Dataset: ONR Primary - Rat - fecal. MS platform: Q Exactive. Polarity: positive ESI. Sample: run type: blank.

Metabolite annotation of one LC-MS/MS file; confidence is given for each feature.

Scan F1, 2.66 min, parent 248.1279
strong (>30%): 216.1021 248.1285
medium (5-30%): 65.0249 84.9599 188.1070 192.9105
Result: The ion is C14H18NO3+.
Candidates for C14H17NO3 [M+H]+, with the chance of each: Securitinine, COC1CCN2C3C=CC4=CC(=O)OC4(C3)C2C1 42%; methyl 3-tert-butyl-5-cyano-2-hydroxy-6-methylbenzoate, COC(=O)c1c(C)c(C#N)cc(C(C)(C)C)c1O 5%; COC(=O)C=C1NC(C)(C)CC12C=CC(=O)C=C2 4%; other 49%
Peaks: 248.1285 C14H18NO3+ (precursor); 216.1021 C13H14NO2+ loss of CH4O; 188.1070 C12H14NO+ loss of C2H4O2

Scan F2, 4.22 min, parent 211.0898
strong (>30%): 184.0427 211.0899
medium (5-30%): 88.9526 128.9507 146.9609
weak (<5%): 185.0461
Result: Unknown.

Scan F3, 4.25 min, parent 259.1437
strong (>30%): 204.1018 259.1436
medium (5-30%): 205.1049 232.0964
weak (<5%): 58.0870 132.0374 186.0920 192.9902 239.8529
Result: Likely formula C15H18N2O2 ([M+H]+, ion C15H19N2O2+).
Peaks: 259.1436 C15H19N2O2+ (precursor); 204.1018 C12H14NO2+ loss of C3H5N; 186.0920 C12H12NO+ loss of C3H7NO

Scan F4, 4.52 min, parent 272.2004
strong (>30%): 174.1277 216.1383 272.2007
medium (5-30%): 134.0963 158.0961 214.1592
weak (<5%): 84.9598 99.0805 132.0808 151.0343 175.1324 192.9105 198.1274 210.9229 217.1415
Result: Likely formula C18H25NO ([M+H]+, ion C18H26NO+).
Peaks: 272.2007 C18H26NO+ (precursor); 216.1383 C14H18NO+ loss of C4H8; 214.1592 C15H20N+ loss of C3H6O; 198.1274 C14H16N+ loss of C4H10O; 174.1277 C12H16N+ loss of C6H10O; 158.0961 C11H12N+ loss of C7H14O; 134.0963 C9H12N+ loss of C9H14O

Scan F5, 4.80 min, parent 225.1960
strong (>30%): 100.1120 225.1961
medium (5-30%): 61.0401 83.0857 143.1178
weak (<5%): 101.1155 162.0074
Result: Best structure, with high confidence: Dicyclohexylurea, O=C(NC1CCCCC1)NC1CCCCC1 (C13H24N2O, [M+H]+). Likely class: Organic carbonic acids and derivatives.
Candidates for C13H24N2O [M+H]+, with the chance of each: Dicyclohexylurea, O=C(NC1CCCCC1)NC1CCCCC1 98%; other 2%
Peaks: 225.1961 C13H25N2O+ (precursor); 143.1178 C7H15N2O+ loss of C6H10; 100.1120 C6H14N+ loss of C7H11NO; 83.0857 C6H11+ loss of C7H14N2O

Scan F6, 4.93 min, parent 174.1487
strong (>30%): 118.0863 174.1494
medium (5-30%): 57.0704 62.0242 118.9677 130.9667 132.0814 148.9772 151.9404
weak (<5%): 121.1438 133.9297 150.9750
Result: Likely formula C9H19NO2 ([M+H]+, ion C9H20NO2+). Likely class: Carboxylic acids and derivatives.
Peaks: 174.1494 C9H20NO2+ (precursor); 118.0863 C5H12NO2+ loss of C4H8; 62.0242 CH4NO2+ loss of C8H16; 57.0704 C4H9+ loss of C5H11NO2

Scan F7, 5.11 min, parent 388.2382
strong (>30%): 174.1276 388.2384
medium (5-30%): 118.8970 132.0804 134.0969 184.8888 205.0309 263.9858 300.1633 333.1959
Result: The ion is C25H30N3O+.
Peaks: 388.2384 C25H30N3O+ (precursor); 333.1959 C22H25N2O+ loss of C3H5N; 174.1276 C12H16N+; 134.0969 C9H12N+; 132.0804 C9H10N+

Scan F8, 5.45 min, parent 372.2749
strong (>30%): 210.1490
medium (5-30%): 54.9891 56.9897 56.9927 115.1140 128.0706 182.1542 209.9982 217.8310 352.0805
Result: Likely formula C20H37NO5 ([M+H]+, ion C20H38NO5+).
Candidates for C20H37NO5 [M+H]+, with the chance of each: CCCCOCCOCCOC(=O)CCCCC(=O)NC1CCCCC1 (in silico) 19%; other 81%
Peaks: 210.1490 C12H20NO2+ loss of C8H18O3; 182.1542 C11H20NO+ loss of C9H18O4; 128.0706 C6H10NO2+

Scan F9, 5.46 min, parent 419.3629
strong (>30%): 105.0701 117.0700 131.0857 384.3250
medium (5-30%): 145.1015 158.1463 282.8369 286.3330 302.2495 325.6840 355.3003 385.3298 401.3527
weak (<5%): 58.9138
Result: The ion is C26H47N2O2+.
Peaks: 401.3527 C26H45N2O+ loss of H2O; 384.3250 C26H42NO+ loss of H2O + NH3; 355.3003 C25H39O+ loss of CH8N2O; 145.1015 C11H13+; 131.0857 C10H11+; 117.0700 C9H9+; 105.0701 C8H9+

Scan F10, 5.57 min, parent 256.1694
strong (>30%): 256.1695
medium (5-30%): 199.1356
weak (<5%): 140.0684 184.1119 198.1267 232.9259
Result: The ion is C17H22NO+.
Peaks: 256.1695 C17H22NO+ (precursor); 199.1356 C14H17N+•; 184.1119 C13H14N+ loss of C4H8O

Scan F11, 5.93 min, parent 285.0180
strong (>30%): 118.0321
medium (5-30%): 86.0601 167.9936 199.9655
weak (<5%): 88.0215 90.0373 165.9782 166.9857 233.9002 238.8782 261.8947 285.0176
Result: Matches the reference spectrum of 2-(Morpholinodithio)benzothiazole. Formula C11H12N2OS3, ion [M+H]+, structure c1ccc2sc(SSN3CCOCC3)nc2c1.
Peaks: 285.0176 C11H13N2OS3+ (precursor); 199.9655 C7H6NS3+ loss of C4H7NO; 167.9936 C7H6NS2+ loss of C4H7NOS; 165.9782 C7H4NS2+ loss of C4H9NOS; 118.0321 C4H8NOS+ loss of C7H5NS2; 90.0373 C3H8NS+ loss of C8H5NOS2; 88.0215 C3H6NS+ loss of C8H7NOS2; 86.0601 C4H8NO+ loss of C7H5NS3

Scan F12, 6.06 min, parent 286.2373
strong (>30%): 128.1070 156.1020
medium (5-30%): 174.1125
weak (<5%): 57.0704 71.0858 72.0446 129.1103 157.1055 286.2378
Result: Likely formula C16H31NO3 ([M+H]+, ion C16H32NO3+).
Peaks: 286.2378 C16H32NO3+ (precursor); 174.1125 C8H16NO3+ loss of C8H16; 156.1020 C8H14NO2+ loss of C8H18O; 128.1070 C7H14NO+ loss of C9H18O2; 72.0446 C3H6NO+; 71.0858 C5H11+

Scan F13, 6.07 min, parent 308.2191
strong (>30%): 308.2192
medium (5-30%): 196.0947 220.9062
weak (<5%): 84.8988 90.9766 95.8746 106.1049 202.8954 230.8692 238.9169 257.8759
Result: The ion is C16H31NNaO3+. Another ion of the same compound would help confirm this.
Peaks: 308.2192 C16H31NNaO3+ (precursor); 196.0947 C8H15NNaO3+ loss of C8H16

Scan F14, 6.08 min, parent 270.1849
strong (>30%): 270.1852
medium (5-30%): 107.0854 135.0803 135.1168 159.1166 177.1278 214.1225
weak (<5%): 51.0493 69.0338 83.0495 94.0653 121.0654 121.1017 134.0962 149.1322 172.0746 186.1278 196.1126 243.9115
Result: Likely formula C18H23NO ([M+H]+, ion C18H24NO+).
Peaks: 270.1852 C18H24NO+ (precursor); 214.1225 C14H16NO+ loss of C4H8; 196.1126 C14H14N+ loss of C4H10O; 186.1278 C13H16N+ loss of C5H8O; 177.1278 C12H17O+ loss of C6H7N; 159.1166 C12H15+ loss of C6H9NO; 149.1322 C11H17+ loss of C7H7NO; 135.1168 C10H15+ loss of C8H9NO; 135.0803 C9H11O+ loss of C9H13N; 134.0962 C9H12N+ loss of C9H12O; 121.1017 C9H13+ loss of C9H11NO; 121.0654 C8H9O+ loss of C10H15N; 107.0854 C8H11+ loss of C10H13NO; 94.0653 C6H8N+ loss of C12H16O; 83.0495 C5H7O+ loss of C13H17N; 69.0338 C4H5O+

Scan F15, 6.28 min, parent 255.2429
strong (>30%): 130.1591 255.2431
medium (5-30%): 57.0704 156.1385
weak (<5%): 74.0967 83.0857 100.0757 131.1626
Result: Likely formula C15H30N2O ([M+H]+, ion C15H31N2O+). Likely class: Organic carbonic acids and derivatives.
Candidates for C15H30N2O [M+H]+, with the chance of each: 1,1-dibutyl-3-cyclohexylurea, CCCCN(CCCC)C(=O)NC1CCCCC1 32%; 3-cyclohexyl-1,1-bis(2-methylpropyl)urea, CC(C)CN(CC(C)C)C(=O)NC1CCCCC1 17%; other 51%
Peaks: 255.2431 C15H31N2O+ (precursor); 156.1385 C9H18NO+ loss of C6H13N; 130.1591 C8H20N+ loss of C7H11NO; 74.0967 C4H12N+ loss of C11H19NO; 57.0704 C4H9+ loss of C11H22N2O

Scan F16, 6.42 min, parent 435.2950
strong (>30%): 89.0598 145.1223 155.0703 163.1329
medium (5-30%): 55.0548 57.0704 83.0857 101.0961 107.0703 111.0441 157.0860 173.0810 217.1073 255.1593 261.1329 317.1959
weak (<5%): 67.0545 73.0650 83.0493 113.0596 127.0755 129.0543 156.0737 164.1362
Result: Level 2: Bis[2-(2-butoxyethoxy)ethyl] hexandioate | C22H42O8 | [M+H]+ | C(=O)(CCCCC(=O)OCCOCCOCCCC)OCCOCCOCCCC.
Peaks: 317.1959 C16H29O6+ loss of C6H14O2; 261.1329 C12H21O6+ loss of C10H22O2; 217.1073 C10H17O5+; 173.0810 C8H13O4+; 163.1329 C8H19O3+; 157.0860 C8H13O3+; 155.0703 C8H11O3+; 145.1223 C8H17O2+; 129.0543 C6H9O3+; 127.0755 C7H11O2+; 113.0596 C6H9O2+; 111.0441 C6H7O2+; 107.0703 C4H11O3+; 101.0961 C6H13O+; 89.0598 C4H9O2+; 83.0857 C6H11+; 83.0493 C5H7O+; 73.0650 C4H9O+; 67.0545 C5H7+; 57.0704 C4H9+; 55.0548 C4H7+

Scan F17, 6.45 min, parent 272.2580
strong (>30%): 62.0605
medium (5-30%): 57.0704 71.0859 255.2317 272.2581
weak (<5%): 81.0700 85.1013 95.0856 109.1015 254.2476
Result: [M+H]+, C16H33NO2, CCCCCCCCCCCCCC(=O)NCCO, Myristoyl Ethanolamide [level 2] Lipid shorthand: NAE 14:0. Chain isomers are possible. Class: Organic nitrogen compounds > Organonitrogen compounds.
Peaks: 272.2581 C16H34NO2+ (precursor); 254.2476 C16H32NO+ loss of H2O; 95.0856 C7H11+ loss of C9H23NO2; 85.1013 C6H13+ loss of C10H21NO2; 81.0700 C6H9+ loss of C10H25NO2; 71.0859 C5H11+; 62.0605 C2H8NO+; 57.0704 C4H9+

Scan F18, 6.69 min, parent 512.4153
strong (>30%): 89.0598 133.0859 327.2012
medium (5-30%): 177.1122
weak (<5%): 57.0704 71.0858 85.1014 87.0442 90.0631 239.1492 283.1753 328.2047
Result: Likely formula C26H54O8 ([M+NH4]+, ion C26H58NO8+). Likely class: Organooxygen compounds.
Candidates for C26H54O8 [M+NH4]+, with the chance of each: Dodecylheptaglycol, CCCCCCCCCCCCOCCOCCOCCOCCOCCOCCOCCO 30%; CCCCCCCCCCC(C)OCCOCCOCCOCCOCCOCCOCCO (in silico) 5%; other 65%
Peaks: 327.2012 C14H31O8+ loss of C12H27N; 177.1122 C8H17O4+; 133.0859 C6H13O3+; 89.0598 C4H9O2+
